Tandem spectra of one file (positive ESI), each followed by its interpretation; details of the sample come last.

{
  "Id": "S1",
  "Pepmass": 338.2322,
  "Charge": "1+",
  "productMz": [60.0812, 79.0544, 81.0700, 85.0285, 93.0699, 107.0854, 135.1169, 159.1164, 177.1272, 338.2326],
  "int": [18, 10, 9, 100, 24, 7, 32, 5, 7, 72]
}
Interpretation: The ion is C19H32NO4+. (p = 1.00). Retention 264 s.
Peak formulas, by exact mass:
  60.0812 C3H10N+
  79.0544 C6H7+
  81.0700 C6H9+
  85.0285 C4H5O2+
  93.0699 C7H9+
  107.0854 C8H11+
  135.1169 C10H15+
  159.1164 C12H15+
  177.1272 C12H17O+
  338.2326 precursor

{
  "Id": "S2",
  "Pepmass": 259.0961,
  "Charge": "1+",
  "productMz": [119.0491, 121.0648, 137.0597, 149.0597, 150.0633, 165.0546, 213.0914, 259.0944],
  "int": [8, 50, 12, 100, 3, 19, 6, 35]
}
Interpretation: The ion is C15H15O4+. (p = 1.00). Retention 219 s.
Peak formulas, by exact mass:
  119.0491 C8H7O+
  121.0648 C8H9O+
  137.0597 C8H9O2+
  149.0597 C9H9O2+
  165.0546 C9H9O3+
  213.0914 C14H13O2+
  259.0944 precursor

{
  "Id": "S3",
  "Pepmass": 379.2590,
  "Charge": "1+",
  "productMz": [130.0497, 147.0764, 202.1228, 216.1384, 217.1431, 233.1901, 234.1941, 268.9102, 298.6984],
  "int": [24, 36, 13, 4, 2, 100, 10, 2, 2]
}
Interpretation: Best formula C21H34N2O4 as [M+H]+; not identified further. Retention 249 s.
Peak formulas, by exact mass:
  130.0497 C5H8NO3+
  147.0764 C5H11N2O3+
  202.1228 C13H16NO+
  216.1384 C14H18NO+
  233.1901 C16H25O+

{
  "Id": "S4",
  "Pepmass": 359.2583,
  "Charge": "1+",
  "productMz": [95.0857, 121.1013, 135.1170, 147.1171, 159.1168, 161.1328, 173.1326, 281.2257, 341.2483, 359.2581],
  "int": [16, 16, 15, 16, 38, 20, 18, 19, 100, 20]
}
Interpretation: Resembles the [M+H-2H2O]+ spectrum of Muricholic acid (CC(CCC(=O)O)C1CCC2C3C(O)C(O)C4CC(O)CCC4(C)C3CCC12C, m/z 373.2737); the precursor differs by -CH2. That gives C23H35O3+. The formula is firmer than the structure. Retention 256 s.
Peak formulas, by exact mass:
  95.0857 C7H11+
  121.1013 C9H13+
  135.1170 C10H15+
  147.1171 C11H15+
  159.1168 C12H15+
  161.1328 C12H17+
  173.1326 C13H17+
  341.2483 C23H33O2+
  359.2581 precursor

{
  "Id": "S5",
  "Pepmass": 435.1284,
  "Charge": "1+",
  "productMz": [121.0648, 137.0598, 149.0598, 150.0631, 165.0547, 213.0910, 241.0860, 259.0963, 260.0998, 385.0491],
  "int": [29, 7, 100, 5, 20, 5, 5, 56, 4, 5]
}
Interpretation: Ion C21H23O10+, likely [M+H]+ of C21H22O10; structure open. (p = 0.96). Retention 218 s.
Structure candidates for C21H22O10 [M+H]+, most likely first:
  CC(C(=O)c1ccc(OC2OC(C(=O)O)C(O)C(O)C2O)cc1O)c1ccc(O)cc1 (0.23)
  not listed (0.77)
Peak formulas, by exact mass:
  121.0648 C8H9O+
  137.0598 C8H9O2+
  149.0598 C9H9O2+
  165.0547 C9H9O3+
  213.0910 C14H13O2+
  241.0860 C15H13O3+
  259.0963 C15H15O4+

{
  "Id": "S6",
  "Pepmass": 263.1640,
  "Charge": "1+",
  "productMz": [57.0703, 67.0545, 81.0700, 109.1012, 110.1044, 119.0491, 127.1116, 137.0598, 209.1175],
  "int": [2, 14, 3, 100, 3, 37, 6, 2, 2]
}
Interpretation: Best ion formula, uncertain: C16H23O3+. (p = 0.65). Retention 267 s.
Peak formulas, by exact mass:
  67.0545 C5H7+
  109.1012 C8H13+
  119.0491 C8H7O+
  127.1116 C8H15O+

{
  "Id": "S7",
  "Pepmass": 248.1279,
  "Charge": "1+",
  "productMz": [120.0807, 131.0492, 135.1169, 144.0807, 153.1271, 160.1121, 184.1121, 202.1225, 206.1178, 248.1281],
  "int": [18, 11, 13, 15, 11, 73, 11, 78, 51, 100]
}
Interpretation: Ion C14H18NO3+, likely [M+H]+ of C14H17NO3; structure open. (p = 0.98). Retention 242 s.
Structure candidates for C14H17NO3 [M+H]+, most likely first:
  2-(4-oxopent-2-en-2-ylamino)-3-phenylpropanoic acid, CC(=O)C=C(C)NC(Cc1ccccc1)C(=O)O (0.44)
  not listed (0.56)
Peak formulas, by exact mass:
  120.0807 C8H10N+
  131.0492 C9H7O+
  135.1169 C10H15+
  144.0807 C10H10N+
  160.1121 C11H14N+
  184.1121 C13H14N+
  202.1225 C13H16NO+
  206.1178 C12H16NO2+
  248.1281 precursor

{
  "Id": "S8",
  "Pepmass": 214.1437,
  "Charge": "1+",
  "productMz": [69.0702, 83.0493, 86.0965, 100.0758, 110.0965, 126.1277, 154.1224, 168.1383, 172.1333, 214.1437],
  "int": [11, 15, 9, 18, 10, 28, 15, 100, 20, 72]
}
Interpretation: Ion C11H20NO3+, likely [M+H]+ of C11H19NO3; structure open. Class: Carboxylic acids and derivatives. (p = 0.93). Retention 230 s.
Structure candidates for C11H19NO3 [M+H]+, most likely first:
  4-methyl-2-[[(Z)-4-oxopent-2-en-2-yl]amino]pentanoic acid, CC(=O)C=C(C)NC(CC(C)C)C(=O)O (0.30)
  CCC(C)C(NC(C)=CC(C)=O)C(=O)O (in silico) (0.03)
  not listed (0.67)
Peak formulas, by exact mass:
  69.0702 C5H9+
  83.0493 C5H7O+
  86.0965 C5H12N+
  100.0758 C5H10NO+
  110.0965 C7H12N+
  126.1277 C8H16N+
  154.1224 C9H16NO+
  168.1383 C10H18NO+
  172.1333 C9H18NO2+
  214.1437 precursor

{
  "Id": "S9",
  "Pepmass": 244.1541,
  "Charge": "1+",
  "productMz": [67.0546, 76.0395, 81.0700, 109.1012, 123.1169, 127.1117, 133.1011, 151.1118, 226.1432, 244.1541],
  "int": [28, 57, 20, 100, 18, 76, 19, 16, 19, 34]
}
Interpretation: The ion is C12H22NO4+. Class: Carboxylic acids and derivatives. (p = 1.00). Retention 225 s.
Peak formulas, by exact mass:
  67.0546 C5H7+
  76.0395 C2H6NO2+
  81.0700 C6H9+
  109.1012 C8H13+
  123.1169 C9H15+
  127.1117 C8H15O+
  133.1011 C10H13+
  151.1118 C10H15O+
  226.1432 C12H20NO3+
  244.1541 precursor

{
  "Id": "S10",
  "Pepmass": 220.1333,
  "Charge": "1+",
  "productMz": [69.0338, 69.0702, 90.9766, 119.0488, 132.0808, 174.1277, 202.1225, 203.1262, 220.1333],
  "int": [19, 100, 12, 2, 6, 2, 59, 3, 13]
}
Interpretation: Ion C13H18NO2+, likely [M+H]+ of C13H17NO2; structure open. (p = 0.90). Retention 231 s.
Peak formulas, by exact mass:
  69.0338 C4H5O+
  69.0702 C5H9+
  132.0808 C9H10N+
  202.1225 C13H16NO+
  220.1333 precursor

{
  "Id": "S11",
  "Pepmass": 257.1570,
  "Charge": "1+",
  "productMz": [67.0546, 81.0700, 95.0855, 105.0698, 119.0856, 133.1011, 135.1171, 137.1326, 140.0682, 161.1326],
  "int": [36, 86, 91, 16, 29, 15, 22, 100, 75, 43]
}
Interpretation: Best ion formula, uncertain: C14H25O2S+. (p = 0.70). Retention 273 s.
Peak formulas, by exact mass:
  67.0546 C5H7+
  81.0700 C6H9+
  95.0855 C7H11+
  105.0698 C8H9+
  119.0856 C9H11+
  133.1011 C10H13+
  135.1171 C10H15+
  137.1326 C10H17+
  161.1326 C12H17+

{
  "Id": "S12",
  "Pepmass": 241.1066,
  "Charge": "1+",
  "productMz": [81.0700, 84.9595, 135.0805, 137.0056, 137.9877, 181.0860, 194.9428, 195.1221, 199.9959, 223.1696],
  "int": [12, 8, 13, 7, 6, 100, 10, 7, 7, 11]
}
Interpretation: Ion C12H17O5+, likely [M+H]+ of C12H16O5; structure open. (p = 0.92). Retention 228 s.
Peak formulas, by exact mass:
  81.0700 C6H9+
  135.0805 C9H11O+
  181.0860 C10H13O3+

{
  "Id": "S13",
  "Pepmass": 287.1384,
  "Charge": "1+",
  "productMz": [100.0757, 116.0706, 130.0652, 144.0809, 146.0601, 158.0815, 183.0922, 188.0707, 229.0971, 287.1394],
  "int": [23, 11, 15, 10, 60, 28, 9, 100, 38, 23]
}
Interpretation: Ion C16H19N2O3+, likely [M+H]+ of C16H18N2O3; structure open. (p = 0.98). Retention 243 s.
Structure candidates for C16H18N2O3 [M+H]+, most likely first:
  CC(=O)C=C(C)NC(Cc1c[nH]c2ccccc12)C(=O)O (0.49)
  not listed (0.51)
Peak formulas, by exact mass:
  100.0757 C5H10NO+
  116.0706 C5H10NO2+
  130.0652 C9H8N+
  144.0809 C10H10N+
  146.0601 C9H8NO+
  158.0815 C7H12NO3+
  183.0922 C12H11N2+
  188.0707 C11H10NO2+
  229.0971 C13H13N2O2+
  287.1394 precursor

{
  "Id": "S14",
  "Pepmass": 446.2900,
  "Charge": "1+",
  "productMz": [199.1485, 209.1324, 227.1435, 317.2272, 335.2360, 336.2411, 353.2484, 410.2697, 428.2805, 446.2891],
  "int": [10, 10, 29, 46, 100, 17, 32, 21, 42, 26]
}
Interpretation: The ion is C26H40NO5+. Class: Steroids and steroid derivatives. (p = 0.99). Retention 253 s.
Peak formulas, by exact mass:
  199.1485 C15H19+
  209.1324 C16H17+
  227.1435 C16H19O+
  317.2272 C24H29+
  335.2360 C24H31O+
  353.2484 C24H33O2+
  410.2697 C26H36NO3+
  428.2805 C26H38NO4+
  446.2891 precursor

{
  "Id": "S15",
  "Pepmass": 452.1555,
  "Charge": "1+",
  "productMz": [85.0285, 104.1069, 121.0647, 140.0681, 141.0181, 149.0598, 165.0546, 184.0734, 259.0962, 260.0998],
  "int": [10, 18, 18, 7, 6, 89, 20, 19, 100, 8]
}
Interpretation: Ion C21H26NO10+, likely [M+NH4]+ of C21H22O10; structure open. (p = 0.96). Retention 219 s.
Structure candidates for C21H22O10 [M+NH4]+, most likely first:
  CC(C(=O)c1ccc(OC2OC(C(=O)O)C(O)C(O)C2O)cc1O)c1ccc(O)cc1 (0.16)
  O=C(CCc1ccccc1O)c1cc(O)ccc1OC1OC(C(=O)O)C(O)C(O)C1O (0.05)
  O=C(CCc1ccccc1O)c1cc(OC2OC(C(=O)O)C(O)C(O)C2O)ccc1O (0.04)
  not listed (0.75)
Peak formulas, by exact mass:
  85.0285 C4H5O2+
  121.0647 C8H9O+
  141.0181 C6H5O4+
  149.0598 C9H9O2+
  165.0546 C9H9O3+
  184.0734 C9H12O4+•
  259.0962 C15H15O4+

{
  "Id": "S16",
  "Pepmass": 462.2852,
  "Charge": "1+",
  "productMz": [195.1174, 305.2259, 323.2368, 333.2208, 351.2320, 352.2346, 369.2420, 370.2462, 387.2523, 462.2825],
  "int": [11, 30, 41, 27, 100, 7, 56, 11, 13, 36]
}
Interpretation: The ion is C26H40NO6+. (p = 0.96). Retention 236 s.
Peak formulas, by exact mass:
  195.1174 C15H15+
  305.2259 C23H29+
  323.2368 C23H31O+
  333.2208 C24H29O+
  351.2320 C24H31O2+
  369.2420 C24H33O3+
  387.2523 C24H35O4+
  462.2825 precursor

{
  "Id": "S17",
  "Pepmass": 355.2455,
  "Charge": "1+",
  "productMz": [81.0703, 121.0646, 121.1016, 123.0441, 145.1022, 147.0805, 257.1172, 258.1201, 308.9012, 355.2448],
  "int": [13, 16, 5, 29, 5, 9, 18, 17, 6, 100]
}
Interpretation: Ion C18H36NaO5+, likely [M+Na]+ of C18H36O5; structure open. This ion alone may not settle the call. (p = 0.91). Retention 263 s.
Peak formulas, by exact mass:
  81.0703 C6H9+
  121.0646 C8H9O+
  121.1016 C9H13+
  123.0441 C7H7O2+
  145.1022 C11H13+
  147.0805 C10H11O+
  355.2448 precursor

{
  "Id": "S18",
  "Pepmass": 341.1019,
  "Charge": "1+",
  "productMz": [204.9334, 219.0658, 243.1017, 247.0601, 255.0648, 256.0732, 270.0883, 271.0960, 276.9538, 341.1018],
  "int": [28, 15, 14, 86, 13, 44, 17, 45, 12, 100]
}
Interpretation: Best ion formula, uncertain: C19H17O6+. (p = 0.81). Retention 265 s.
Peak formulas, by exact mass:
  219.0658 C12H11O4+
  243.1017 C15H15O3+
  247.0601 C13H11O5+
  255.0648 C15H11O4+
  256.0732 C15H12O4+•
  270.0883 C16H14O4+•
  271.0960 C16H15O4+
  341.1018 precursor

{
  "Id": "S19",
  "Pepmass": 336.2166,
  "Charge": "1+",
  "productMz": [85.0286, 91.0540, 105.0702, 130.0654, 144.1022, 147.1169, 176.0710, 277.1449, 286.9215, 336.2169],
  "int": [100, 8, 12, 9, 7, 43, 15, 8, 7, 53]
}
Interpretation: The ion is C19H30NO4+. Class: Fatty Acyls. (p = 1.00). Retention 241 s.
Peak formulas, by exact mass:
  85.0286 C4H5O2+
  91.0540 C7H7+
  105.0702 C8H9+
  130.0654 C9H8N+
  144.1022 C7H14NO2+
  147.1169 C11H15+
  176.0710 C10H10NO2+
  336.2169 precursor

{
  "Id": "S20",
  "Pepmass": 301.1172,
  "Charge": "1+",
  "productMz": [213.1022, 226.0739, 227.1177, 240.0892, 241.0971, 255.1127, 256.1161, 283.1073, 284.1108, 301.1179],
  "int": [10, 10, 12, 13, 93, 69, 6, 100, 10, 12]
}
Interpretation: Ion C16H17N2O4+, likely [M+H]+ of C16H16N2O4; structure open. (p = 0.91). Retention 218 s.
Structure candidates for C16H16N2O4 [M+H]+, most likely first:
  C=CC1=C(C)C(=CC2=NC(=O)C(CCC(=O)O)=C2C)NC1=O (0.16)
  not listed (0.84)
Peak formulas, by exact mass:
  213.1022 C13H13N2O+
  226.0739 C13H10N2O2+•
  227.1177 C14H15N2O+
  240.0892 C14H12N2O2+•
  241.0971 C14H13N2O2+
  255.1127 C15H15N2O2+
  283.1073 C16H15N2O3+
  301.1179 precursor
